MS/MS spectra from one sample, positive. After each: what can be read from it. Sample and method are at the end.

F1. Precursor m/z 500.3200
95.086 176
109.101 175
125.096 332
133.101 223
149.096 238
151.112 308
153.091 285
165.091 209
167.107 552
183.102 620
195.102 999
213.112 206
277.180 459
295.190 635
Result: Likely formula C26H42O8 ([M+NH4]+, ion C26H46NO8+). Estimated probability 0.95. Elutes at 3.6 min.
Fragment ions: 95.086 = C7H11+; 109.101 = C8H13+; 133.101 = C10H13+; 149.096 = C10H13O+; 151.112 = C10H15O+; 153.091 = C9H13O2+; 165.091 = C10H13O2+; 167.107 = C10H15O2+; 183.102 = C10H15O3+; 195.102 = C11H15O3+; 213.112 = C11H17O4+; 277.180 = C17H25O3+; 295.190 = C17H27O4+

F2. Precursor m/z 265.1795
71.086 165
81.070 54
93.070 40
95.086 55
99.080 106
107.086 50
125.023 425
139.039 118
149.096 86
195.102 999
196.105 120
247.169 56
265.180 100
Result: Composition C16H25O3+; not identified further. Estimated probability 0.98. Elutes at 3.9 min.
Fragment ions: 71.086 = C5H11+ (loss of C11H14O3); 81.070 = C6H9+ (loss of C10H16O3); 93.070 = C7H9+ (loss of C9H16O3); 95.086 = C7H11+ (loss of C9H14O3); 99.080 = C6H11O+ (loss of C10H14O2); 107.086 = C8H11+ (loss of C8H14O3); 125.023 = C6H5O3+ (loss of C10H20); 139.039 = C7H7O3+ (loss of C9H18); 149.096 = C10H13O+ (loss of C6H12O2); 195.102 = C11H15O3+ (loss of C5H10); 247.169 = C16H23O2+ (loss of H2O); 265.180 = C16H25O3+ precursor

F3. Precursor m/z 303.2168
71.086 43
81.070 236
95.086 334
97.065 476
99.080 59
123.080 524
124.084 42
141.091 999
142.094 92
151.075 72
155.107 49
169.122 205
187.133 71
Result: Likely formula C16H30O5 ([M+H]+, ion C16H31O5+). Estimated probability 0.98. Elutes at 3.7 min.
Fragment ions: 71.086 = C5H11+; 81.070 = C6H9+; 95.086 = C7H11+; 97.065 = C6H9O+; 99.080 = C6H11O+; 141.091 = C8H13O2+ (loss of C8H18O3); 151.075 = C9H11O2+ (loss of C7H20O3); 155.107 = C9H15O2+ (loss of C7H16O3); 169.122 = C10H17O2+ (loss of C6H14O3); 187.133 = C10H19O3+ (loss of C6H12O2)

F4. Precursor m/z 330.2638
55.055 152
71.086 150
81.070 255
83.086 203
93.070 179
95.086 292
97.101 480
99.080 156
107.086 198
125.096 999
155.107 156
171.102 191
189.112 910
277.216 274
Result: Likely formula C18H32O4 ([M+NH4]+, ion C18H36NO4+). Estimated probability 0.94. Elutes at 3.5 min.
Fragment ions: 55.055 = C4H7+; 71.086 = C5H11+; 81.070 = C6H9+; 83.086 = C6H11+; 93.070 = C7H9+; 95.086 = C7H11+; 97.101 = C7H13+; 99.080 = C6H11O+; 107.086 = C8H11+; 155.107 = C9H15O2+ (loss of C9H21NO2); 171.102 = C9H15O3+ (loss of C9H21NO); 189.112 = C9H17O4+ (loss of C9H19N); 277.216 = C18H29O2+ (loss of 2 H2O + NH3)

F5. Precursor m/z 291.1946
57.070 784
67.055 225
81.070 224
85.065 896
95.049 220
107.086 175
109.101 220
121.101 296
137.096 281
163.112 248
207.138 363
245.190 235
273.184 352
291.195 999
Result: Composition C18H27O3+; not identified further. Estimated probability 0.99. Elutes at 3.6 min.
Fragment ions: 57.070 = C4H9+; 67.055 = C5H7+; 81.070 = C6H9+; 85.065 = C5H9O+; 95.049 = C6H7O+ (loss of C12H20O2); 107.086 = C8H11+ (loss of C10H16O3); 109.101 = C8H13+ (loss of C10H14O3); 137.096 = C9H13O+ (loss of C9H14O2); 163.112 = C11H15O+ (loss of C7H12O2); 207.138 = C13H19O2+ (loss of C5H8O); 245.190 = C17H25O+ (loss of CH2O2); 273.184 = C18H25O2+ (loss of H2O); 291.195 = C18H27O3+ precursor

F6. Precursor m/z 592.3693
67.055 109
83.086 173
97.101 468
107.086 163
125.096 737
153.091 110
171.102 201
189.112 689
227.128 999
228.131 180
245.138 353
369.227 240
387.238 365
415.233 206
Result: Likely formula C29H50O11 ([M+NH4]+, ion C29H54NO11+). Estimated probability 0.99. Elutes at 3.6 min.
Fragment ions: 67.055 = C5H7+; 83.086 = C6H11+; 97.101 = C7H13+; 107.086 = C8H11+; 153.091 = C9H13O2+; 171.102 = C9H15O3+; 189.112 = C9H17O4+; 227.128 = C12H19O4+; 245.138 = C12H21O5+; 369.227 = C20H33O6+; 387.238 = C20H35O7+; 415.233 = C21H35O8+ (loss of C8H19NO3)

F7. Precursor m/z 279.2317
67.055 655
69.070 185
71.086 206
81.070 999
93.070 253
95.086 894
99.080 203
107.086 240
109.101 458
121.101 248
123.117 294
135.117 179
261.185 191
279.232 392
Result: Composition C18H31O2+; not identified further. Likely class: Fatty Acyls. Estimated probability 1.00. Elutes at 3.4 min.
Fragment ions: 67.055 = C5H7+; 69.070 = C5H9+; 71.086 = C5H11+; 81.070 = C6H9+ (loss of C12H22O2); 93.070 = C7H9+ (loss of C11H22O2); 95.086 = C7H11+ (loss of C11H20O2); 99.080 = C6H11O+ (loss of C12H20O); 107.086 = C8H11+ (loss of C10H20O2); 109.101 = C8H13+ (loss of C10H18O2); 123.117 = C9H15+ (loss of C9H16O2); 135.117 = C10H15+ (loss of C8H16O2); 279.232 = C18H31O2+ precursor

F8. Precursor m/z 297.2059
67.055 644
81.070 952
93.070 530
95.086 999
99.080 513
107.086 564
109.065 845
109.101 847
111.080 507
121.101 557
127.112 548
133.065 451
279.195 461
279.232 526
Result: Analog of FA 18:3;O; mass difference +1.9793, +O -CH2. So [M+H]+ of C17H28O4. The link is tentative. Elutes at 3.6 min.
Fragment ions: 67.055 = C5H7+; 81.070 = C6H9+; 93.070 = C7H9+; 95.086 = C7H11+; 99.080 = C6H11O+ (loss of C11H18O3); 107.086 = C8H11+ (loss of C9H18O4); 109.065 = C7H9O+ (loss of C10H20O3); 109.101 = C8H13+ (loss of C9H16O4); 111.080 = C7H11O+ (loss of C10H18O3); 133.065 = C9H9O+ (loss of C8H20O3); 279.195 = C17H27O3+ (loss of H2O)

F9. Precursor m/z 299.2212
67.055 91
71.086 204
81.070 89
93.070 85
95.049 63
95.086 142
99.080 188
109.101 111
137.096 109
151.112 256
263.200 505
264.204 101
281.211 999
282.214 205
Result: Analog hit: FA 18:2;O | [M+H]+ | delta +1.9793 | +O -CH2. So [M+H]+ of C17H30O4. The formula is firmer than the structure. Elutes at 3.7 min.
Fragment ions: 67.055 = C5H7+; 71.086 = C5H11+; 81.070 = C6H9+; 93.070 = C7H9+; 95.049 = C6H7O+; 95.086 = C7H11+; 99.080 = C6H11O+; 109.101 = C8H13+ (loss of C9H18O4); 137.096 = C9H13O+ (loss of C8H18O3); 151.112 = C10H15O+ (loss of C7H16O3); 263.200 = C17H27O2+ (loss of 2 H2O); 281.211 = C17H29O3+ (loss of H2O)

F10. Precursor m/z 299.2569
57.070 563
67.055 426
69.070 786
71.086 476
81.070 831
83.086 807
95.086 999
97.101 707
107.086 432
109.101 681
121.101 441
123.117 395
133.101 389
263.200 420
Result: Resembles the [M+H]+ spectrum of FA 18:1 (m/z 283.2632); the precursor differs by +O. Ion C18H35O3+, neutral C18H34O3. Probably an extra oxygen (hydroxylated or oxidized form); the site is not known. Treat the relationship as a lead only. Elutes at 3.7 min.
Fragment ions: 57.070 = C4H9+; 67.055 = C5H7+; 69.070 = C5H9+; 71.086 = C5H11+; 81.070 = C6H9+; 83.086 = C6H11+; 95.086 = C7H11+; 97.101 = C7H13+; 107.086 = C8H11+ (loss of C10H24O3); 109.101 = C8H13+ (loss of C10H22O3); 123.117 = C9H15+ (loss of C9H20O3); 133.101 = C10H13+ (loss of C8H22O3)

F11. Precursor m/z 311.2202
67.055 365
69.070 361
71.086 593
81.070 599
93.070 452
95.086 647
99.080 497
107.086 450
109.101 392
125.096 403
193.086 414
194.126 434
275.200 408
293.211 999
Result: Composition C18H31O4+; not identified further. Estimated probability 1.00. Elutes at 3.9 min.
Fragment ions: 67.055 = C5H7+; 69.070 = C5H9+; 71.086 = C5H11+; 81.070 = C6H9+; 93.070 = C7H9+; 95.086 = C7H11+; 99.080 = C6H11O+; 107.086 = C8H11+; 109.101 = C8H13+; 275.200 = C18H27O2+ (loss of 2 H2O); 293.211 = C18H29O3+ (loss of H2O)

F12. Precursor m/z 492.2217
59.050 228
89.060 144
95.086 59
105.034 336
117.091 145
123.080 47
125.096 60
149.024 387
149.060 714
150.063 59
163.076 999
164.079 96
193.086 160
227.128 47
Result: Likely formula C25H30O9 ([M+NH4]+, ion C25H34NO9+). Likely class: Benzene and substituted derivatives. Estimated probability 0.93. Elutes at 3.6 min.
Fragment ions: 59.050 = C3H7O+; 89.060 = C4H9O2+; 95.086 = C7H11+; 105.034 = C7H5O+; 117.091 = C6H13O2+; 149.024 = C8H5O3+; 149.060 = C9H9O2+; 163.076 = C10H11O2+; 193.086 = C11H13O3+; 227.128 = C12H19O4+

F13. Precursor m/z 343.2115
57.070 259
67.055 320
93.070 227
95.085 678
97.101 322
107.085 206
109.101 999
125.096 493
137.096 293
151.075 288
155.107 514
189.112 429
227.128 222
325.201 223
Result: Composition C18H31O6+; not identified further. Estimated probability 0.96. Elutes at 3.7 min.
Fragment ions: 57.070 = C4H9+; 67.055 = C5H7+; 93.070 = C7H9+; 95.085 = C7H11+; 97.101 = C7H13+; 107.085 = C8H11+; 109.101 = C8H13+; 137.096 = C9H13O+; 151.075 = C9H11O2+ (loss of C9H20O4); 155.107 = C9H15O2+ (loss of C9H16O4); 189.112 = C9H17O4+ (loss of C9H14O2); 227.128 = C12H19O4+ (loss of C6H12O2); 325.201 = C18H29O5+ (loss of H2O)

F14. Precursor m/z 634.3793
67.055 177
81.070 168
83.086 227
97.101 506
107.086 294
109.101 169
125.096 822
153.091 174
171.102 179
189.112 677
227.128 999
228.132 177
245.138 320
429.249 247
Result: Likely formula C31H52O12 ([M+NH4]+, ion C31H56NO12+). Estimated probability 0.95. Elutes at 3.6 min.
Fragment ions: 67.055 = C5H7+; 81.070 = C6H9+; 83.086 = C6H11+; 97.101 = C7H13+; 107.086 = C8H11+; 109.101 = C8H13+; 153.091 = C9H13O2+; 171.102 = C9H15O3+; 189.112 = C9H17O4+; 227.128 = C12H19O4+; 245.138 = C12H21O5+; 429.249 = C22H37O8+

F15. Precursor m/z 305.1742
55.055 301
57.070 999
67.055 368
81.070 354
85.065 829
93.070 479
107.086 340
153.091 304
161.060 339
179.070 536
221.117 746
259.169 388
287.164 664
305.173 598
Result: Best ion formula, uncertain: C18H25O4+. Estimated probability 0.78. Elutes at 3.6 min.
Fragment ions: 55.055 = C4H7+; 57.070 = C4H9+; 67.055 = C5H7+; 81.070 = C6H9+; 85.065 = C5H9O+; 93.070 = C7H9+; 107.086 = C8H11+ (loss of C10H14O4); 153.091 = C9H13O2+ (loss of C9H12O2); 161.060 = C10H9O2+ (loss of C8H16O2); 179.070 = C10H11O3+ (loss of C8H14O); 221.117 = C13H17O3+ (loss of C5H8O); 259.169 = C17H23O2+ (loss of CH2O2); 287.164 = C18H23O3+ (loss of H2O); 305.173 = C18H25O4+ precursor

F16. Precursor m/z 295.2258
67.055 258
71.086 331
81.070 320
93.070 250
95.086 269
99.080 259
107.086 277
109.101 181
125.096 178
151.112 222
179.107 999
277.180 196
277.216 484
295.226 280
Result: Composition C18H31O3+; not identified further. Estimated probability 1.00. Elutes at 3.8 min.
Fragment ions: 67.055 = C5H7+; 71.086 = C5H11+; 81.070 = C6H9+; 93.070 = C7H9+; 95.086 = C7H11+; 99.080 = C6H11O+ (loss of C12H20O2); 107.086 = C8H11+ (loss of C10H20O3); 109.101 = C8H13+ (loss of C10H18O3); 151.112 = C10H15O+ (loss of C8H16O2); 179.107 = C11H15O2+ (loss of C7H16O); 277.216 = C18H29O2+ (loss of H2O); 295.226 = C18H31O3+ precursor

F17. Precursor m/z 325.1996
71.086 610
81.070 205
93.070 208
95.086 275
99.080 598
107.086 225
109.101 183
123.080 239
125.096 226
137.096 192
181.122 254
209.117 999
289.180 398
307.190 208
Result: Composition C18H29O5+; not identified further. Estimated probability 0.96. Elutes at 3.3 min.
Fragment ions: 71.086 = C5H11+; 81.070 = C6H9+; 93.070 = C7H9+; 95.086 = C7H11+; 99.080 = C6H11O+; 107.086 = C8H11+; 109.101 = C8H13+; 137.096 = C9H13O+ (loss of C9H16O4); 181.122 = C11H17O2+ (loss of C7H12O3); 209.117 = C12H17O3+ (loss of C6H12O2); 289.180 = C18H25O3+ (loss of 2 H2O); 307.190 = C18H27O4+ (loss of H2O)

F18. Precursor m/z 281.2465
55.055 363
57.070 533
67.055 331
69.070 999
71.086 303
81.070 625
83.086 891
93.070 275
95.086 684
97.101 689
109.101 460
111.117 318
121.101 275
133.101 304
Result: Composition C18H33O2+; not identified further. Likely class: Fatty Acyls. Estimated probability 1.00. Elutes at 3.7 min.
Fragment ions: 55.055 = C4H7+; 57.070 = C4H9+; 67.055 = C5H7+; 69.070 = C5H9+; 71.086 = C5H11+; 81.070 = C6H9+; 83.086 = C6H11+ (loss of C12H22O2); 93.070 = C7H9+ (loss of C11H24O2); 95.086 = C7H11+ (loss of C11H22O2); 97.101 = C7H13+ (loss of C11H20O2); 109.101 = C8H13+ (loss of C10H20O2); 111.117 = C8H15+ (loss of C10H18O2); 133.101 = C10H13+ (loss of C8H20O2)

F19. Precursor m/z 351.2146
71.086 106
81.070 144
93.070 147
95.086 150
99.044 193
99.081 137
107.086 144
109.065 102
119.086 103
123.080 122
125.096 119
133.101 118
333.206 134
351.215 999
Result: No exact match. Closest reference: FA 18:3;O2 ([M+H-H2O]+ 293.2111), shifted by +58.0055 (+C2H2O2). Ion formula C20H31O5+. Treat the relationship as a lead only. Elutes at 3.3 min.
Fragment ions: 81.070 = C6H9+; 93.070 = C7H9+; 95.086 = C7H11+; 107.086 = C8H11+; 109.065 = C7H9O+; 119.086 = C9H11+; 133.101 = C10H13+; 333.206 = C20H29O4+ (loss of H2O); 351.215 = C20H31O5+ precursor

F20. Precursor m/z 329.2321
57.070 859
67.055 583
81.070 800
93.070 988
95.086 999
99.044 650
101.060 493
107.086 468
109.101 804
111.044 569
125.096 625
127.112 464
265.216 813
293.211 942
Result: Likely formula C18H32O5 ([M+H]+, ion C18H33O5+). Estimated probability 0.89. Elutes at 3.4 min.
Fragment ions: 57.070 = C4H9+; 67.055 = C5H7+; 81.070 = C6H9+; 93.070 = C7H9+; 95.086 = C7H11+; 99.044 = C5H7O2+; 101.060 = C5H9O2+; 107.086 = C8H11+; 109.101 = C8H13+; 111.044 = C6H7O2+; 127.112 = C8H15O+; 265.216 = C17H29O2+ (loss of CH2O2 + H2O); 293.211 = C18H29O3+ (loss of 2 H2O)

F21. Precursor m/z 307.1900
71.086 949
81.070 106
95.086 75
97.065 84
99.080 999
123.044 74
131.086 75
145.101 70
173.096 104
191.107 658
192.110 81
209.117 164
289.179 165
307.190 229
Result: Composition C18H27O4+; not identified further. Estimated probability 1.00. Elutes at 3.9 min.
Fragment ions: 71.086 = C5H11+; 81.070 = C6H9+; 95.086 = C7H11+; 97.065 = C6H9O+; 99.080 = C6H11O+; 123.044 = C7H7O2+ (loss of C11H20O2); 131.086 = C10H11+ (loss of C8H16O4); 145.101 = C11H13+ (loss of C7H14O4); 173.096 = C12H13O+ (loss of C6H14O3); 191.107 = C12H15O2+ (loss of C6H12O2); 209.117 = C12H17O3+ (loss of C6H10O); 289.179 = C18H25O3+ (loss of H2O); 307.190 = C18H27O4+ precursor

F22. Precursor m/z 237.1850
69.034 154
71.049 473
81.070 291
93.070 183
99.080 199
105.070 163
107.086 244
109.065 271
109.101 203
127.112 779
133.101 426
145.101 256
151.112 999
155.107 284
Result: Composition C15H25O2+; not identified further. Estimated probability 1.00. Elutes at 3.4 min.
Fragment ions: 69.034 = C4H5O+ (loss of C11H20O); 71.049 = C4H7O+ (loss of C11H18O); 81.070 = C6H9+ (loss of C9H16O2); 93.070 = C7H9+ (loss of C8H16O2); 99.080 = C6H11O+ (loss of C9H14O); 105.070 = C8H9+ (loss of C7H16O2); 107.086 = C8H11+ (loss of C7H14O2); 109.065 = C7H9O+ (loss of C8H16O); 109.101 = C8H13+ (loss of C7H12O2); 127.112 = C8H15O+ (loss of C7H10O); 133.101 = C10H13+ (loss of C5H12O2); 151.112 = C10H15O+ (loss of C5H10O); 155.107 = C9H15O2+ (loss of C6H10)

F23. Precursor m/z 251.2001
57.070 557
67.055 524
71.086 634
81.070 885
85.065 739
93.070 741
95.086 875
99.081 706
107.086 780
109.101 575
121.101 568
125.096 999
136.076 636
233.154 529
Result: Composition C16H27O2+; not identified further. Estimated probability 1.00. Elutes at 3.5 min.
Fragment ions: 57.070 = C4H9+ (loss of C12H18O2); 67.055 = C5H7+ (loss of C11H20O2); 71.086 = C5H11+ (loss of C11H16O2); 81.070 = C6H9+ (loss of C10H18O2); 85.065 = C5H9O+ (loss of C11H18O); 93.070 = C7H9+ (loss of C9H18O2); 95.086 = C7H11+ (loss of C9H16O2); 99.081 = C6H11O+ (loss of C10H16O); 107.086 = C8H11+ (loss of C8H16O2); 109.101 = C8H13+ (loss of C8H14O2)

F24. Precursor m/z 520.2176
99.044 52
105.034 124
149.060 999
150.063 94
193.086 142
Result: Likely formula C26H30O10 ([M+NH4]+, ion C26H34NO10+). Likely class: Benzene and substituted derivatives. Estimated probability 0.97. Elutes at 3.9 min.
Fragment ions: 99.044 = C5H7O2+; 105.034 = C7H5O+; 149.060 = C9H9O2+; 193.086 = C11H13O3+
Ranked candidates for C26H30O10 [M+NH4]+: O=C(CCC(=O)OCCOCCOC(=O)c1ccccc1)OCCOCCOC(=O)c1ccccc1 (in silico), p=23%; something else, p=77%

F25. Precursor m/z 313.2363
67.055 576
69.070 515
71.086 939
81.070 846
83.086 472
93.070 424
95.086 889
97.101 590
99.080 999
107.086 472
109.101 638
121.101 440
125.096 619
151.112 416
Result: Composition C18H33O4+; not identified further. Estimated probability 1.00. Elutes at 3.7 min.
Fragment ions: 67.055 = C5H7+; 69.070 = C5H9+; 71.086 = C5H11+; 81.070 = C6H9+; 83.086 = C6H11+; 93.070 = C7H9+; 95.086 = C7H11+; 97.101 = C7H13+; 99.080 = C6H11O+; 107.086 = C8H11+; 109.101 = C8H13+; 151.112 = C10H15O+ (loss of C8H18O3)
Ranked candidates: 9-hydroxy-9-(4-hydroxy-5-pentyloxolan-2-yl)nonanoic acid, CCCCCC1OC(C(O)CCCCCCCC(=O)O)CC1O as [M+H-H2O]+, p=7%; CCCCCC1OC1CC1OC1CCCCCCCC(=O)O as [M+H]+, p=5%; something else, p=88%

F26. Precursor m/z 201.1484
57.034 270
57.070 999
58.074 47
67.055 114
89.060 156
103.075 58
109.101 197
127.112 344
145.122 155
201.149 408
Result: Composition C11H21O3+; not identified further. Estimated probability 1.00. Elutes at 3.8 min.
Fragment ions: 57.034 = C3H5O+ (loss of C8H16O2); 57.070 = C4H9+ (loss of C7H12O3); 67.055 = C5H7+ (loss of C6H14O3); 103.075 = C5H11O2+ (loss of C6H10O); 109.101 = C8H13+ (loss of C3H8O3); 127.112 = C8H15O+ (loss of C3H6O2); 145.122 = C8H17O2+ (loss of C3H4O); 201.149 = C11H21O3+ precursor

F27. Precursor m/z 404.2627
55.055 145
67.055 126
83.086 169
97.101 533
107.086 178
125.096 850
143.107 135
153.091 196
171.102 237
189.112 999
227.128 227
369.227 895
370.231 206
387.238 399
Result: Likely formula C20H34O7 ([M+NH4]+, ion C20H38NO7+). Estimated probability 0.96. Elutes at 3.7 min.
Fragment ions: 55.055 = C4H7+; 67.055 = C5H7+; 83.086 = C6H11+; 97.101 = C7H13+; 107.086 = C8H11+; 143.107 = C8H15O2+; 153.091 = C9H13O2+; 171.102 = C9H15O3+; 189.112 = C9H17O4+; 227.128 = C12H19O4+ (loss of C8H19NO3); 369.227 = C20H33O6+ (loss of H2O + NH3); 387.238 = C20H35O7+ (loss of NH3)

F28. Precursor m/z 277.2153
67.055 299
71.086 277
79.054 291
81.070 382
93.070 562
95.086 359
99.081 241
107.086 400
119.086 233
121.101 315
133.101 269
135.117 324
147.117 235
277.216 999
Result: Composition C18H29O2+; not identified further. Estimated probability 1.00. Elutes at 3.7 min.
Fragment ions: 67.055 = C5H7+; 71.086 = C5H11+; 79.054 = C6H7+ (loss of C12H22O2); 81.070 = C6H9+ (loss of C12H20O2); 93.070 = C7H9+ (loss of C11H20O2); 95.086 = C7H11+ (loss of C11H18O2); 99.081 = C6H11O+ (loss of C12H18O); 107.086 = C8H11+ (loss of C10H18O2); 119.086 = C9H11+ (loss of C9H18O2); 133.101 = C10H13+ (loss of C8H16O2); 135.117 = C10H15+ (loss of C8H14O2); 147.117 = C11H15+ (loss of C7H14O2); 277.216 = C18H29O2+ precursor

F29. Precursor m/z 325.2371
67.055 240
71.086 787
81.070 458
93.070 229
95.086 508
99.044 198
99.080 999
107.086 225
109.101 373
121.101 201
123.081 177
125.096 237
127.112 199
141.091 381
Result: Best ion formula, uncertain: C19H33O4+. Estimated probability 0.81. Elutes at 3.7 min.
Fragment ions: 67.055 = C5H7+; 71.086 = C5H11+; 81.070 = C6H9+; 93.070 = C7H9+; 95.086 = C7H11+; 99.044 = C5H7O2+; 99.080 = C6H11O+; 107.086 = C8H11+; 109.101 = C8H13+; 127.112 = C8H15O+ (loss of C11H18O3); 141.091 = C8H13O2+ (loss of C11H20O2)

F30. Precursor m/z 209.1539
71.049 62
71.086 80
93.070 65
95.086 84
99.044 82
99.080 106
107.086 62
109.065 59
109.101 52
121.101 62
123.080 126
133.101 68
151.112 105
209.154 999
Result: Likely formula C13H20O2 ([M+H]+, ion C13H21O2+). Estimated probability 0.85. Elutes at 3.8 min.
Fragment ions: 71.049 = C4H7O+ (loss of C9H14O); 71.086 = C5H11+ (loss of C8H10O2); 93.070 = C7H9+ (loss of C6H12O2); 95.086 = C7H11+ (loss of C6H10O2); 99.044 = C5H7O2+ (loss of C8H14); 99.080 = C6H11O+ (loss of C7H10O); 107.086 = C8H11+ (loss of C5H10O2); 109.065 = C7H9O+ (loss of C6H12O); 109.101 = C8H13+ (loss of C5H8O2); 133.101 = C10H13+ (loss of C3H8O2); 151.112 = C10H15O+ (loss of C3H6O); 209.154 = C13H21O2+ precursor
Ranked candidates for C13H20O2 [M+H]+: CC(=O)C=CC12OC1(C)CCCC2(C)C, p=14%; hydroxy-beta-ionone, CC(=O)C=CC1=C(C)CC(O)CC1(C)C, p=4%; something else, p=82%

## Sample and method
Organism: Homo sapiens
Instrument: Q Exactive
Sample: extract: ethanol-water (9:1); material: oral cavity swab; method: C18 reverse phase, positive ESI, Q Exactive; time: day 2
Repository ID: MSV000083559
